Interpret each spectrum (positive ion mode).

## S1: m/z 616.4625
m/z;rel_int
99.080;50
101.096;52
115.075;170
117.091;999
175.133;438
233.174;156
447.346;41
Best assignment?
[M+NH4]+ of C30H62O11: PPG (10), CC(O)COC(C)COC(C)COC(C)COC(C)COC(C)COC(C)COC(C)COC(C)COC(C)CO, or an isomer much like it. Class: Organooxygen compounds. Eluted at 9.1 min.
Candidates for C30H62O11 [M+NH4]+, with the chance of each: PPG (10), CC(O)COC(C)COC(C)COC(C)COC(C)COC(C)COC(C)COC(C)COC(C)COC(C)CO, p=0.48 | CC(O)COC(C)COC(C)COC(C)COC(C)COCC(C)OCC(C)OCC(C)OCC(C)OCC(C)O, p=0.10 | none of these, p=0.42
Peaks: m/z 99.080 C6H11O+ | m/z 101.096 C6H13O+ | m/z 115.075 C6H11O2+ | m/z 117.091 C6H13O2+ | m/z 175.133 C9H19O3+ | m/z 233.174 C12H25O4+

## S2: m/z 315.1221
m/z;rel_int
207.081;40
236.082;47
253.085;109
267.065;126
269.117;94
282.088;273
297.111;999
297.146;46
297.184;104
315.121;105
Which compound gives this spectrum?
Ion C18H19O5+, likely [M+H]+ of C18H18O5; structure open. Eluted at 9.1 min.
Peaks: m/z 253.085 C16H13O3+ (C2H6O2 lost) | m/z 267.065 C16H11O4+ (C2H8O lost) | m/z 269.117 C17H17O3+ (CH2O2 lost) | m/z 282.088 C17H14O4+• | m/z 297.111 C18H17O4+ (H2O lost) | m/z 315.121 precursor

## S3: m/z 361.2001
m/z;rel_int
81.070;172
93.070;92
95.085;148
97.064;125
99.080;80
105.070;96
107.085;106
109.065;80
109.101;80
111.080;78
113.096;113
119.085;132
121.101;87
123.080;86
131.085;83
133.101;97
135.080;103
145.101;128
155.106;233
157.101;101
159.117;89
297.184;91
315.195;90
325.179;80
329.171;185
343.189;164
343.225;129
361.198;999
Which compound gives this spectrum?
The ion is C21H29O5+. Eluted at 9.1 min.
Candidates for C21H28O5 [M+H]+, with the chance of each: Cortisone, CC12CCC(=O)C=C1CCC1C2C(=O)CC2(C)C1CCC2(O)C(=O)CO, p=0.12 | none of these, p=0.88
Peaks: m/z 81.070 C6H9+ | m/z 93.070 C7H9+ | m/z 95.085 C7H11+ | m/z 97.064 C6H9O+ | m/z 99.080 C6H11O+ | m/z 105.070 C8H9+ | m/z 107.085 C8H11+ | m/z 109.065 C7H9O+ | m/z 109.101 C8H13+ | m/z 111.080 C7H11O+ | m/z 113.096 C7H13O+ | m/z 119.085 C9H11+ | m/z 123.080 C8H11O+ | m/z 131.085 C10H11+ | m/z 135.080 C9H11O+ | m/z 155.106 C9H15O2+ | m/z 157.101 C12H13+ | m/z 159.117 C12H15+ | m/z 297.184 C20H25O2+ (CH2O2 + H2O lost) | m/z 315.195 C20H27O3+ (CH2O2 lost) | m/z 325.179 C21H25O3+ (2 H2O lost) | m/z 343.189 C21H27O4+ (H2O lost) | m/z 361.198 precursor

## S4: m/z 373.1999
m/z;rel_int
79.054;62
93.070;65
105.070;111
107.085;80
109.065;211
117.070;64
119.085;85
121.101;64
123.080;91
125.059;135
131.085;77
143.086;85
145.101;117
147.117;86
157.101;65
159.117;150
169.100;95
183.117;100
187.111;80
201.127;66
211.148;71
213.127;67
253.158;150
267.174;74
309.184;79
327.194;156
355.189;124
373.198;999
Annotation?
The ion is C22H29O5+. Eluted at 9.2 min.
Peaks: m/z 79.054 C6H7+ | m/z 93.070 C7H9+ | m/z 105.070 C8H9+ | m/z 107.085 C8H11+ | m/z 109.065 C7H9O+ | m/z 117.070 C9H9+ | m/z 119.085 C9H11+ | m/z 123.080 C8H11O+ | m/z 125.059 C7H9O2+ | m/z 131.085 C10H11+ | m/z 143.086 C11H11+ | m/z 147.117 C11H15+ | m/z 157.101 C12H13+ | m/z 159.117 C12H15+ | m/z 169.100 C13H13+ | m/z 183.117 C14H15+ (C8H14O5 lost) | m/z 187.111 C13H15O+ (C9H14O4 lost) | m/z 201.127 C14H17O+ (C8H12O4 lost) | m/z 211.148 C16H19+ (C6H10O5 lost) | m/z 213.127 C15H17O+ (C7H12O4 lost) | m/z 253.158 C18H21O+ (C4H8O4 lost) | m/z 267.174 C19H23O+ (C3H6O4 lost) | m/z 309.184 C21H25O2+ (CH2O2 + H2O lost) | m/z 327.194 C21H27O3+ (CH2O2 lost) | m/z 355.189 C22H27O4+ (H2O lost) | m/z 373.198 precursor

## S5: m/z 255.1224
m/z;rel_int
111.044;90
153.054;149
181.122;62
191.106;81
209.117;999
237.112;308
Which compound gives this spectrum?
The ion is C13H19O5+. Eluted at 9.2 min.
Peaks: m/z 111.044 C6H7O2+ (C7H12O3 lost) | m/z 153.054 C8H9O3+ (C5H10O2 lost) | m/z 181.122 C11H17O2+ (C2H2O3 lost) | m/z 191.106 C12H15O2+ (CH2O2 + H2O lost) | m/z 209.117 C12H17O3+ (CH2O2 lost) | m/z 237.112 C13H17O4+ (H2O lost)

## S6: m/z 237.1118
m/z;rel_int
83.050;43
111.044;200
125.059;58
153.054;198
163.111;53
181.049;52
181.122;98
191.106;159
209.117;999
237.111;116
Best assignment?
The ion is C13H17O4+. Eluted at 9.2 min.
Peaks: m/z 111.044 C6H7O2+ (C7H10O2 lost) | m/z 125.059 C7H9O2+ (C6H8O2 lost) | m/z 153.054 C8H9O3+ (C5H8O lost) | m/z 163.111 C11H15O+ (C2H2O3 lost) | m/z 181.049 C9H9O4+ (C4H8 lost) | m/z 181.122 C11H17O2+ (C2O2 lost) | m/z 191.106 C12H15O2+ (CH2O2 lost) | m/z 209.117 C12H17O3+ (CO lost) | m/z 237.111 precursor

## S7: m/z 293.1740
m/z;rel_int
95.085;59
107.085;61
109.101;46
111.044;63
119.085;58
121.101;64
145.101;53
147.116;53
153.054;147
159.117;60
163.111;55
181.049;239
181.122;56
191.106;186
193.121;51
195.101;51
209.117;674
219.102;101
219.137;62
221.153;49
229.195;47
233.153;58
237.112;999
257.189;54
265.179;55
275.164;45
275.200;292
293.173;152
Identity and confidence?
The ion is C17H25O4+. Eluted at 9.2 min.
Peaks: m/z 95.085 C7H11+ (C10H14O4 lost) | m/z 107.085 C8H11+ (C9H14O4 lost) | m/z 109.101 C8H13+ (C9H12O4 lost) | m/z 111.044 C6H7O2+ (C11H18O2 lost) | m/z 119.085 C9H11+ (C8H14O4 lost) | m/z 147.116 C11H15+ (C6H10O4 lost) | m/z 153.054 C8H9O3+ (C9H16O lost) | m/z 159.117 C12H15+ (C5H10O4 lost) | m/z 163.111 C11H15O+ (C6H10O3 lost) | m/z 181.049 C9H9O4+ (C8H16 lost) | m/z 181.122 C11H17O2+ (C6H8O2 lost) | m/z 191.106 C12H15O2+ (C5H10O2 lost) | m/z 193.121 C12H17O2+ (C5H8O2 lost) | m/z 195.101 C11H15O3+ (C6H10O lost) | m/z 209.117 C12H17O3+ (C5H8O lost) | m/z 219.102 C13H15O3+ (C4H10O lost) | m/z 219.137 C14H19O2+ (C3H6O2 lost) | m/z 221.153 C14H21O2+ (C3H4O2 lost) | m/z 233.153 C15H21O2+ (C2H4O2 lost) | m/z 237.112 C13H17O4+ (C4H8 lost) | m/z 265.179 C16H25O3+ (CO lost) | m/z 275.164 C17H23O3+ (H2O lost) | m/z 293.173 precursor

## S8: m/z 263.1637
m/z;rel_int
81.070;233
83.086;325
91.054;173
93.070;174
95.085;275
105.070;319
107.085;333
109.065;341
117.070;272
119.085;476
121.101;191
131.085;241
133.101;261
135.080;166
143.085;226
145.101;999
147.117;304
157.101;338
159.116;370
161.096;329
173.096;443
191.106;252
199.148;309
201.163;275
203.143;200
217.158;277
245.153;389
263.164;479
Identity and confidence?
Level 3: related to the [M+H]+ ion of parthenolide, C=C1C(=O)OC2C1CCC(C)=CCCC1(C)OC21, with +CH2 (+14.0157 Da). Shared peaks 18, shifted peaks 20. Formula C16H22O3, [M+H]+. Reads as one more CH2 (methylated form or homolog). The scaffold is a hypothesis. Eluted at 9.2 min.
Peaks: m/z 81.070 C6H9+ (C10H14O3 lost) | m/z 83.086 C6H11+ (C10H12O3 lost) | m/z 91.054 C7H7+ (C9H16O3 lost) | m/z 93.070 C7H9+ (C9H14O3 lost) | m/z 95.085 C7H11+ (C9H12O3 lost) | m/z 105.070 C8H9+ (C8H14O3 lost) | m/z 107.085 C8H11+ (C8H12O3 lost) | m/z 109.065 C7H9O+ (C9H14O2 lost) | m/z 117.070 C9H9+ (C7H14O3 lost) | m/z 119.085 C9H11+ (C7H12O3 lost) | m/z 131.085 C10H11+ (C6H12O3 lost) | m/z 135.080 C9H11O+ (C7H12O2 lost) | m/z 143.085 C11H11+ (C5H12O3 lost) | m/z 147.117 C11H15+ (C5H8O3 lost) | m/z 157.101 C12H13+ (C4H10O3 lost) | m/z 159.116 C12H15+ (C4H8O3 lost) | m/z 161.096 C11H13O+ (C5H10O2 lost) | m/z 173.096 C12H13O+ (C4H10O2 lost) | m/z 191.106 C12H15O2+ (C4H8O lost) | m/z 199.148 C15H19+ (CH2O2 + H2O lost) | m/z 201.163 C15H21+ (CH2O3 lost) | m/z 203.143 C14H19O+ (C2H4O2 lost) | m/z 217.158 C15H21O+ (CH2O2 lost) | m/z 245.153 C16H21O2+ (H2O lost) | m/z 263.164 precursor

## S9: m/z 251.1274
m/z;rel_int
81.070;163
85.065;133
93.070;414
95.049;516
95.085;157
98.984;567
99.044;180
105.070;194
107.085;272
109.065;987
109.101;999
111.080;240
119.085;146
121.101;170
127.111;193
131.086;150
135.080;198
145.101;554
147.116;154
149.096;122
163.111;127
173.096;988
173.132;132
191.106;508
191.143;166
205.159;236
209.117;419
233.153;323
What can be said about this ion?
The ion is C14H19O4+. Eluted at 9.3 min.
Peaks: m/z 81.070 C6H9+ (C8H10O4 lost) | m/z 85.065 C5H9O+ (C9H10O3 lost) | m/z 93.070 C7H9+ (C7H10O4 lost) | m/z 95.049 C6H7O+ (C8H12O3 lost) | m/z 95.085 C7H11+ (C7H8O4 lost) | m/z 99.044 C5H7O2+ (C9H12O2 lost) | m/z 105.070 C8H9+ (C6H10O4 lost) | m/z 107.085 C8H11+ (C6H8O4 lost) | m/z 109.065 C7H9O+ (C7H10O3 lost) | m/z 109.101 C8H13+ (C6H6O4 lost) | m/z 111.080 C7H11O+ (C7H8O3 lost) | m/z 119.085 C9H11+ (C5H8O4 lost) | m/z 127.111 C8H15O+ (C6H4O3 lost) | m/z 131.086 C10H11+ (C4H8O4 lost) | m/z 135.080 C9H11O+ (C5H8O3 lost) | m/z 147.116 C11H15+ (C3H4O4 lost) | m/z 149.096 C10H13O+ (C4H6O3 lost) | m/z 163.111 C11H15O+ (C3H4O3 lost) | m/z 173.096 C12H13O+ (C2H6O3 lost) | m/z 173.132 C13H17+ (CH2O4 lost) | m/z 191.106 C12H15O2+ (C2H4O2 lost) | m/z 209.117 C12H17O3+ (C2H2O lost)

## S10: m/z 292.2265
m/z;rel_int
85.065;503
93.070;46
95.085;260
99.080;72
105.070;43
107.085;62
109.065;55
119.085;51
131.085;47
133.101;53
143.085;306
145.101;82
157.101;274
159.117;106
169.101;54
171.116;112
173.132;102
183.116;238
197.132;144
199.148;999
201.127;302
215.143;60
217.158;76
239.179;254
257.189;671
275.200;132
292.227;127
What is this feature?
The ion is C18H30NO2+. Eluted at 9.3 min.
Peaks: m/z 85.065 C5H9O+ | m/z 93.070 C7H9+ (C11H21NO2 lost) | m/z 95.085 C7H11+ (C11H19NO2 lost) | m/z 99.080 C6H11O+ (C12H19NO lost) | m/z 105.070 C8H9+ (C10H21NO2 lost) | m/z 107.085 C8H11+ (C10H19NO2 lost) | m/z 109.065 C7H9O+ (C11H21NO lost) | m/z 119.085 C9H11+ (C9H19NO2 lost) | m/z 131.085 C10H11+ (C8H19NO2 lost) | m/z 143.085 C11H11+ (C7H19NO2 lost) | m/z 157.101 C12H13+ (C6H17NO2 lost) | m/z 159.117 C12H15+ (C6H15NO2 lost) | m/z 173.132 C13H17+ (C5H13NO2 lost) | m/z 197.132 C15H17+ (C3H13NO2 lost) | m/z 199.148 C15H19+ (C3H11NO2 lost) | m/z 215.143 C15H19O+ (C3H11NO lost) | m/z 217.158 C15H21O+ (C3H9NO lost) | m/z 239.179 C18H23+ (2 H2O + NH3 lost) | m/z 257.189 C18H25O+ (H2O + NH3 lost) | m/z 275.200 C18H27O2+ (NH3 lost) | m/z 292.227 precursor

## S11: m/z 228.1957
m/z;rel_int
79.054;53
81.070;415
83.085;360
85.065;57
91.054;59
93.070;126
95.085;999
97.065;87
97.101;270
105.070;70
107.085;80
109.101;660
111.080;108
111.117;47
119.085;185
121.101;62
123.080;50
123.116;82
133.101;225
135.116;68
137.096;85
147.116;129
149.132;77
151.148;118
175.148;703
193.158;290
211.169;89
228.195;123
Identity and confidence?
The ion is C13H26NO2+. Class: Fatty Acyls. Eluted at 9.3 min.
Peaks: m/z 79.054 C6H7+ (C7H19NO2 lost) | m/z 81.070 C6H9+ (C7H17NO2 lost) | m/z 83.085 C6H11+ (C7H15NO2 lost) | m/z 85.065 C5H9O+ (C8H17NO lost) | m/z 91.054 C7H7+ (C6H19NO2 lost) | m/z 93.070 C7H9+ (C6H17NO2 lost) | m/z 95.085 C7H11+ (C6H15NO2 lost) | m/z 97.065 C6H9O+ (C7H17NO lost) | m/z 97.101 C7H13+ (C6H13NO2 lost) | m/z 105.070 C8H9+ (C5H17NO2 lost) | m/z 107.085 C8H11+ (C5H15NO2 lost) | m/z 109.101 C8H13+ (C5H13NO2 lost) | m/z 111.080 C7H11O+ (C6H15NO lost) | m/z 111.117 C8H15+ (C5H11NO2 lost) | m/z 119.085 C9H11+ (C4H15NO2 lost) | m/z 123.080 C8H11O+ (C5H15NO lost) | m/z 123.116 C9H15+ (C4H11NO2 lost) | m/z 135.116 C10H15+ (C3H11NO2 lost) | m/z 147.116 C11H15+ (C2H11NO2 lost) | m/z 149.132 C11H17+ (C2H9NO2 lost) | m/z 151.148 C11H19+ (C2H7NO2 lost) | m/z 175.148 C13H19+ (2 H2O + NH3 lost) | m/z 193.158 C13H21O+ (H2O + NH3 lost) | m/z 211.169 C13H23O2+ (NH3 lost) | m/z 228.195 precursor

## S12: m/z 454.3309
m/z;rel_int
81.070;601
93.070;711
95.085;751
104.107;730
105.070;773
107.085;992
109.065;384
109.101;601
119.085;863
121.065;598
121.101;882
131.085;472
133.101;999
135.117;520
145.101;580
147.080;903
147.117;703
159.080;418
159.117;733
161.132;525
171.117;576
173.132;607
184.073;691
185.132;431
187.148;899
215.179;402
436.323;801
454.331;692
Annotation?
Level 4: C29H44NO3+. Eluted at 9.3 min.
Peaks: m/z 81.070 C6H9+ | m/z 93.070 C7H9+ | m/z 95.085 C7H11+ | m/z 104.107 C5H14NO+ | m/z 105.070 C8H9+ | m/z 107.085 C8H11+ | m/z 109.065 C7H9O+ | m/z 109.101 C8H13+ | m/z 119.085 C9H11+ | m/z 121.065 C8H9O+ | m/z 131.085 C10H11+ | m/z 135.117 C10H15+ | m/z 147.080 C10H11O+ | m/z 147.117 C11H15+ | m/z 159.080 C11H11O+ | m/z 159.117 C12H15+ | m/z 161.132 C12H17+ | m/z 171.117 C13H15+ | m/z 173.132 C13H17+ | m/z 185.132 C14H17+ | m/z 187.148 C14H19+ | m/z 215.179 C16H23+ | m/z 454.331 precursor
